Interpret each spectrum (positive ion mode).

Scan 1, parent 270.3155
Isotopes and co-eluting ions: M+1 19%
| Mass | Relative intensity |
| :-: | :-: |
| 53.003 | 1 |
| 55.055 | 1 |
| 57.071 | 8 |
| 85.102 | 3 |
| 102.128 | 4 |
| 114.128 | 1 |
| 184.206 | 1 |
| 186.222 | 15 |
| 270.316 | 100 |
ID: The ion is C18H40N+. Confidence 1.00. Observed at 702 s. CE 60.
Assigned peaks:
  270.316 = C18H40N+ (precursor)
  186.222 = C12H28N+ loss of C6H12
  184.206 = C12H26N+ loss of C6H14
  102.128 = C6H16N+ loss of C12H24
  85.102 = C6H13+ loss of C12H27N
  57.071 = C4H9+
  55.055 = C4H7+

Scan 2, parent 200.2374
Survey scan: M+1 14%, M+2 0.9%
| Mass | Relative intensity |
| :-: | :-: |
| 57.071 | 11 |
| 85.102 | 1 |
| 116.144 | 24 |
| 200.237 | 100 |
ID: The ion is C13H30N+. Likely class: Organonitrogen compounds. Confidence 0.99. Observed at 704 s. CE 60.
Assigned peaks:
  200.237 = C13H30N+ (precursor)
  116.144 = C7H18N+ loss of C6H12
  85.102 = C6H13+ loss of C7H17N
  57.071 = C4H9+ loss of C9H21N

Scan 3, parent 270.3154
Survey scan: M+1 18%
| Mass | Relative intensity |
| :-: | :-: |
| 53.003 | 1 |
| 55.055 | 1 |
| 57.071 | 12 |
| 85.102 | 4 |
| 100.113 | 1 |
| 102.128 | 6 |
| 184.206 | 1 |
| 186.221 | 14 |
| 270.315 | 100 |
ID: The ion is C18H40N+. Likely class: Organonitrogen compounds. Confidence 1.00. Observed at 692 s. CE 60.
Assigned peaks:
  270.315 = C18H40N+ (precursor)
  186.221 = C12H28N+ loss of C6H12
  184.206 = C12H26N+ loss of C6H14
  102.128 = C6H16N+ loss of C12H24
  100.113 = C6H14N+ loss of C12H26
  85.102 = C6H13+ loss of C12H27N
  57.071 = C4H9+
  55.055 = C4H7+

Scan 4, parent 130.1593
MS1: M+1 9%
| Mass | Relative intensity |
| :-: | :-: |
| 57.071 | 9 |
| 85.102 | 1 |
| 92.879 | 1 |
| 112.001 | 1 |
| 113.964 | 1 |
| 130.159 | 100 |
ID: The ion is C8H20N+. Likely class: Organonitrogen compounds. Confidence 0.94. Observed at 717 s. CE 60.
Assigned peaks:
  130.159 = C8H20N+ (precursor)
  85.102 = C6H13+ loss of C2H7N
  57.071 = C4H9+ loss of C4H11N

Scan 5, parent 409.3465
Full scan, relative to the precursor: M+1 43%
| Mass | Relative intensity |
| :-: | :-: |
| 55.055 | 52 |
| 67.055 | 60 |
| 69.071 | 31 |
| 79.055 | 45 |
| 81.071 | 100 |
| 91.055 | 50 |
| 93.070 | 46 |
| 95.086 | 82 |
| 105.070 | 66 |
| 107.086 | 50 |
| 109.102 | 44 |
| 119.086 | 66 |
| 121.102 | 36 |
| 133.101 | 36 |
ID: The ion is C29H45O+. Confidence 0.99. Observed at 709 s. CE 60.
Assigned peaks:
  133.101 = C10H13+
  121.102 = C9H13+
  119.086 = C9H11+
  109.102 = C8H13+
  107.086 = C8H11+
  105.070 = C8H9+
  95.086 = C7H11+
  93.070 = C7H9+
  91.055 = C7H7+
  81.071 = C6H9+
  79.055 = C6H7+
  69.071 = C5H9+
  67.055 = C5H7+
  55.055 = C4H7+

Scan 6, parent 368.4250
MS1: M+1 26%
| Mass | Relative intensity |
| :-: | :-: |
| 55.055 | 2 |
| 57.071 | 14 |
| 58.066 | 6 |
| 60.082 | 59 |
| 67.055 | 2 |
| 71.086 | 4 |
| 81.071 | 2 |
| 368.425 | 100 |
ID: C25H54N+; most likely C25H54N as [M]+. No structure assigned. Likely class: Organonitrogen compounds. Confidence 0.95. Observed at 719 s. CE 60.
Assigned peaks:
  368.425 = C25H54N+ (precursor)
  71.086 = C5H11+
  60.082 = C3H10N+
  58.066 = C3H8N+
  57.071 = C4H9+
Possible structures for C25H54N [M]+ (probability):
  docosyl(trimethyl)azanium, CCCCCCCCCCCCCCCCCCCCCC[N+](C)(C)C: 57%
  none of these: 43%

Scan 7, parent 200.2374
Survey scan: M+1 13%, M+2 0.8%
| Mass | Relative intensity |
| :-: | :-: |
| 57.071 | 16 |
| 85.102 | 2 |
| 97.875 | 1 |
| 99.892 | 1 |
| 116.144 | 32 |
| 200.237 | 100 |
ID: The ion is C13H30N+. Likely class: Organonitrogen compounds. Confidence 1.00. Observed at 694 s. CE 60.
Assigned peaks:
  200.237 = C13H30N+ (precursor)
  116.144 = C7H18N+ loss of C6H12
  85.102 = C6H13+ loss of C7H17N
  57.071 = C4H9+ loss of C9H21N

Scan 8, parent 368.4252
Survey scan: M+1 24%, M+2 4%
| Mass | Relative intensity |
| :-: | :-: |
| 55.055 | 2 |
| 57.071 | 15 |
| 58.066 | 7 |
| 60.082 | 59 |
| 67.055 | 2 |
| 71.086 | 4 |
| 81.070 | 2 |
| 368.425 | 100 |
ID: C25H54N+; most likely C25H54N as [M]+. No structure assigned. Likely class: Organonitrogen compounds. Confidence 0.95. Observed at 709 s. CE 60.
Assigned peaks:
  368.425 = C25H54N+ (precursor)
  71.086 = C5H11+
  60.082 = C3H10N+
  58.066 = C3H8N+
  57.071 = C4H9+
Possible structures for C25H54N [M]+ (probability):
  docosyl(trimethyl)azanium, CCCCCCCCCCCCCCCCCCCCCC[N+](C)(C)C: 57%
  none of these: 43%

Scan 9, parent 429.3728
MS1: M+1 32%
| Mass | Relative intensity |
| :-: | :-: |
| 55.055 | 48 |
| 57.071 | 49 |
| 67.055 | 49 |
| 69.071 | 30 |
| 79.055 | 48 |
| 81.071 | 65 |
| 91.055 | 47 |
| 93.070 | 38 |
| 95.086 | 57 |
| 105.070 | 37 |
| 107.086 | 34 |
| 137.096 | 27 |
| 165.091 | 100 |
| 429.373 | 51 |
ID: The ion is C29H49O2+. Confidence 0.97. Observed at 685 s. CE 60.
Assigned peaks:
  429.373 = C29H49O2+ (precursor)
  165.091 = C10H13O2+
  137.096 = C9H13O+
  107.086 = C8H11+
  105.070 = C8H9+
  95.086 = C7H11+
  93.070 = C7H9+
  91.055 = C7H7+
  81.071 = C6H9+
  79.055 = C6H7+
  69.071 = C5H9+
  67.055 = C5H7+
  57.071 = C4H9+
  55.055 = C4H7+
Possible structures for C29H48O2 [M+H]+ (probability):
  CCC(CCC(C)C1CCC2C3C(=O)C=C4CC(O)CCC4(C)C3CCC12C)C(C)C: 17%
  Stigmastane-3,6-dione, CCC(CCC(C)C1CCC2C3CC(=O)C4CC(=O)CCC4(C)C3CCC12C)C(C)C: 6%
  1alpha-Hydroxyvitamin D5, C=C1C(=CC=C2CCCC3(C)C2CCC3C(C)CCC(CC)C(C)C)CC(O)CC1O: 5%
  C=C1C(=O)C(C)=C2CCC(C)(CCCC(C)CCCC(C)CCCC(C)C)OC2=C1C: 3%
  none of these: 69%

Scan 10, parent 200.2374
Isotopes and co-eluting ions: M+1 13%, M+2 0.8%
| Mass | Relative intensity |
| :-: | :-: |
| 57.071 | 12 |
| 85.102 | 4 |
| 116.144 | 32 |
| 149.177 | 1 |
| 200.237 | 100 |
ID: The ion is C13H30N+. Confidence 1.00. Observed at 715 s. CE 60.
Assigned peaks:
  200.237 = C13H30N+ (precursor)
  116.144 = C7H18N+ loss of C6H12
  85.102 = C6H13+ loss of C7H17N
  57.071 = C4H9+ loss of C9H21N

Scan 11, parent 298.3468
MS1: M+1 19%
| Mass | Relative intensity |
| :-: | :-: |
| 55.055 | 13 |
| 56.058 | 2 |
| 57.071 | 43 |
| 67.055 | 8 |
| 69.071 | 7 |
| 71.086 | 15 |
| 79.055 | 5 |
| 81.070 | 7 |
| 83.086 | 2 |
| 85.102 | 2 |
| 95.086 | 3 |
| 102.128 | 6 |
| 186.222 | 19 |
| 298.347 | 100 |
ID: The ion is C20H44N+. Likely class: Organonitrogen compounds. Confidence 1.00. Observed at 688 s. CE 60.
Assigned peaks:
  298.347 = C20H44N+ (precursor)
  186.222 = C12H28N+ loss of C8H16
  102.128 = C6H16N+ loss of C14H28
  85.102 = C6H13+
  71.086 = C5H11+
  69.071 = C5H9+
  57.071 = C4H9+
  55.055 = C4H7+

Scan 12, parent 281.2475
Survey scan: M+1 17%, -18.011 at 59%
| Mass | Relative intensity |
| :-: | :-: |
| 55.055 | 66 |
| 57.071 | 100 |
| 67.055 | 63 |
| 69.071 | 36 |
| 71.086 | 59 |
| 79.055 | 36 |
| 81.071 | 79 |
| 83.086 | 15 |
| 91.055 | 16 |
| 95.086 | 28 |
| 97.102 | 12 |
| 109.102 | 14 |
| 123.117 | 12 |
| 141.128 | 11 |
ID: The ion is C18H33O2+. Likely class: Fatty Acyls. Confidence 1.00. Observed at 686 s. CE 60.
Assigned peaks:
  141.128 = C9H17O+ loss of C9H16O
  123.117 = C9H15+ loss of C9H18O2
  109.102 = C8H13+ loss of C10H20O2
  97.102 = C7H13+ loss of C11H20O2
  95.086 = C7H11+ loss of C11H22O2
  91.055 = C7H7+ loss of C11H26O2
  83.086 = C6H11+ loss of C12H22O2
  81.071 = C6H9+
  79.055 = C6H7+
  71.086 = C5H11+
  69.071 = C5H9+
  67.055 = C5H7+
  57.071 = C4H9+
  55.055 = C4H7+
Possible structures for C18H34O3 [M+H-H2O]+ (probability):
  10-Oxooctadecanoic acid, CCCCCCCCC(=O)CCCCCCCCC(=O)O: 30%
  FA 18:1+1O, CCCCCCCCC1OC1CCCCCCCC(=O)O: 3%
  none of these: 67%

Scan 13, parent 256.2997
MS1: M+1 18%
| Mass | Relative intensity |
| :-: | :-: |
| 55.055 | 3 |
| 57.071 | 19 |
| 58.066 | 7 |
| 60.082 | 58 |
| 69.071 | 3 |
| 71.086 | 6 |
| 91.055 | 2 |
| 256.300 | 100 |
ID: [M]+ of C17H38N: Trimethyltetradecylammonium, CCCCCCCCCCCCCC[N+](C)(C)C, or an isomer much like it. Likely class: Organonitrogen compounds. Confidence 0.94. Observed at 698 s. CE 60.
Assigned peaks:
  256.300 = C17H38N+ (precursor)
  71.086 = C5H11+ loss of C12H27N
  69.071 = C5H9+ loss of C12H29N
  60.082 = C3H10N+ loss of C14H28
  58.066 = C3H8N+ loss of C14H30
  57.071 = C4H9+ loss of C13H29N
  55.055 = C4H7+
Possible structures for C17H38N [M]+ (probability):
  Trimethyltetradecylammonium, CCCCCCCCCCCCCC[N+](C)(C)C: 94%
  none of these: 6%

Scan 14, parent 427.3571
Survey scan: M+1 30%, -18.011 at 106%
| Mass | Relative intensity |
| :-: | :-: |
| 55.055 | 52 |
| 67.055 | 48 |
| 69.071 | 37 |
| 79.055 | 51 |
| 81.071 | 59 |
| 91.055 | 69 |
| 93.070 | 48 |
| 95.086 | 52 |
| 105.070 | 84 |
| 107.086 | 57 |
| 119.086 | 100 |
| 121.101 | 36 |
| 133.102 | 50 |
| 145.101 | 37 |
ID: The ion is C29H47O2+. Confidence 0.99. Observed at 711 s. CE 60.
Assigned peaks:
  145.101 = C11H13+
  133.102 = C10H13+
  121.101 = C9H13+
  119.086 = C9H11+
  107.086 = C8H11+
  105.070 = C8H9+
  95.086 = C7H11+
  93.070 = C7H9+
  91.055 = C7H7+
  81.071 = C6H9+
  79.055 = C6H7+
  69.071 = C5H9+
  67.055 = C5H7+
  55.055 = C4H7+

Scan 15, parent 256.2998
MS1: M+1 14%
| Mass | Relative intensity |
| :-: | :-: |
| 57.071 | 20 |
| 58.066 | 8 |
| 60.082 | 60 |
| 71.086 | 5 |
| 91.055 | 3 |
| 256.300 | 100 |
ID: [M]+ of C17H38N: Trimethyltetradecylammonium, CCCCCCCCCCCCCC[N+](C)(C)C, or an isomer much like it. Likely class: Organonitrogen compounds. Confidence 0.94. Observed at 711 s. CE 60.
Assigned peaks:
  256.300 = C17H38N+ (precursor)
  71.086 = C5H11+ loss of C12H27N
  60.082 = C3H10N+ loss of C14H28
  58.066 = C3H8N+ loss of C14H30
  57.071 = C4H9+ loss of C13H29N
Possible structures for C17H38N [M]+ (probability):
  Trimethyltetradecylammonium, CCCCCCCCCCCCCC[N+](C)(C)C: 94%
  none of these: 6%

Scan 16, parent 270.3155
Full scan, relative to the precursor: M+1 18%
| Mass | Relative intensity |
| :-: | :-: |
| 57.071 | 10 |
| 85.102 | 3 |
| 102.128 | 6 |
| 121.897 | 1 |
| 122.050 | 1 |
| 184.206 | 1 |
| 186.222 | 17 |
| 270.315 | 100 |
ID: The ion is C18H40N+. Confidence 1.00. Observed at 713 s. CE 60.
Assigned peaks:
  270.315 = C18H40N+ (precursor)
  186.222 = C12H28N+ loss of C6H12
  184.206 = C12H26N+ loss of C6H14
  102.128 = C6H16N+ loss of C12H24
  85.102 = C6H13+ loss of C12H27N
  57.071 = C4H9+

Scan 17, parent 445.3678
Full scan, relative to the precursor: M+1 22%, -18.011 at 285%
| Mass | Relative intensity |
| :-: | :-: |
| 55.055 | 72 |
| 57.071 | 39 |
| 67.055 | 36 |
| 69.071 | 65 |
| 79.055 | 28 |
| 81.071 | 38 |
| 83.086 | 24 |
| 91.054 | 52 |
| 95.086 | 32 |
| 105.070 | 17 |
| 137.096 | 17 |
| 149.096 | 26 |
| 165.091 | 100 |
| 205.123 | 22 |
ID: The ion is C29H49O3+. Confidence 0.99. Observed at 702 s. CE 60.
Assigned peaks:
  205.123 = C13H17O2+
  165.091 = C10H13O2+
  149.096 = C10H13O+
  137.096 = C9H13O+
  105.070 = C8H9+
  95.086 = C7H11+
  91.054 = C7H7+
  83.086 = C6H11+
  81.071 = C6H9+
  79.055 = C6H7+
  69.071 = C5H9+
  67.055 = C5H7+
  57.071 = C4H9+
  55.055 = C4H7+

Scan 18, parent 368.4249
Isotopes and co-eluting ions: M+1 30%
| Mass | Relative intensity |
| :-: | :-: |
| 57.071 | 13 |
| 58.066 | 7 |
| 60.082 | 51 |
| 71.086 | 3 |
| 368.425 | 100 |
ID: C25H54N+; most likely C25H54N as [M]+. No structure assigned. Likely class: Organonitrogen compounds. Confidence 0.95. Observed at 696 s. CE 60.
Assigned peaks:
  368.425 = C25H54N+ (precursor)
  71.086 = C5H11+
  60.082 = C3H10N+
  58.066 = C3H8N+
  57.071 = C4H9+
Possible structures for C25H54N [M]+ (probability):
  docosyl(trimethyl)azanium, CCCCCCCCCCCCCCCCCCCCCC[N+](C)(C)C: 58%
  none of these: 42%

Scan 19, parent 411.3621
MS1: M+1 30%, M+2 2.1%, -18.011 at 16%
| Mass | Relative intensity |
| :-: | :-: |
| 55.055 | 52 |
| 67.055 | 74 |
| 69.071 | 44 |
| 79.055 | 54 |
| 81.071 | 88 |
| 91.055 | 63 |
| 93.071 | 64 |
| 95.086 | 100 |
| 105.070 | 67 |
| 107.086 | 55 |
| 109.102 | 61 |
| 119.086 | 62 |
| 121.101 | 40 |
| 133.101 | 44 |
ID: The ion is C29H47O+. Confidence 1.00. Observed at 704 s. CE 60.
Assigned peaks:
  133.101 = C10H13+
  121.101 = C9H13+
  119.086 = C9H11+
  109.102 = C8H13+
  107.086 = C8H11+
  105.070 = C8H9+
  95.086 = C7H11+
  93.071 = C7H9+
  91.055 = C7H7+
  81.071 = C6H9+
  79.055 = C6H7+
  69.071 = C5H9+
  67.055 = C5H7+
  55.055 = C4H7+

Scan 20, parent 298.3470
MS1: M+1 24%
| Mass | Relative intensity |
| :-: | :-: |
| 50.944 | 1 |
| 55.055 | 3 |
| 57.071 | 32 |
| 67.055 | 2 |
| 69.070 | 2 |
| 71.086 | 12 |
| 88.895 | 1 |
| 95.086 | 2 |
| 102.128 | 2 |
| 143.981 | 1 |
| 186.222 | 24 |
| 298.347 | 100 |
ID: The ion is C20H44N+. Likely class: Organonitrogen compounds. Confidence 1.00. Observed at 715 s. CE 60.
Assigned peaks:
  298.347 = C20H44N+ (precursor)
  186.222 = C12H28N+ loss of C8H16
  102.128 = C6H16N+ loss of C14H28
  71.086 = C5H11+
  69.070 = C5H9+
  57.071 = C4H9+
  55.055 = C4H7+

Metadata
Organism or sample type: Rattus norvegicus
Instrument: Thermo Q Exactive Orbitrap
Health: CCl4-induced liver fibrosis
Material: feces
Time: 2 weeks
Treatment: Rhododendron molle extract
Sample: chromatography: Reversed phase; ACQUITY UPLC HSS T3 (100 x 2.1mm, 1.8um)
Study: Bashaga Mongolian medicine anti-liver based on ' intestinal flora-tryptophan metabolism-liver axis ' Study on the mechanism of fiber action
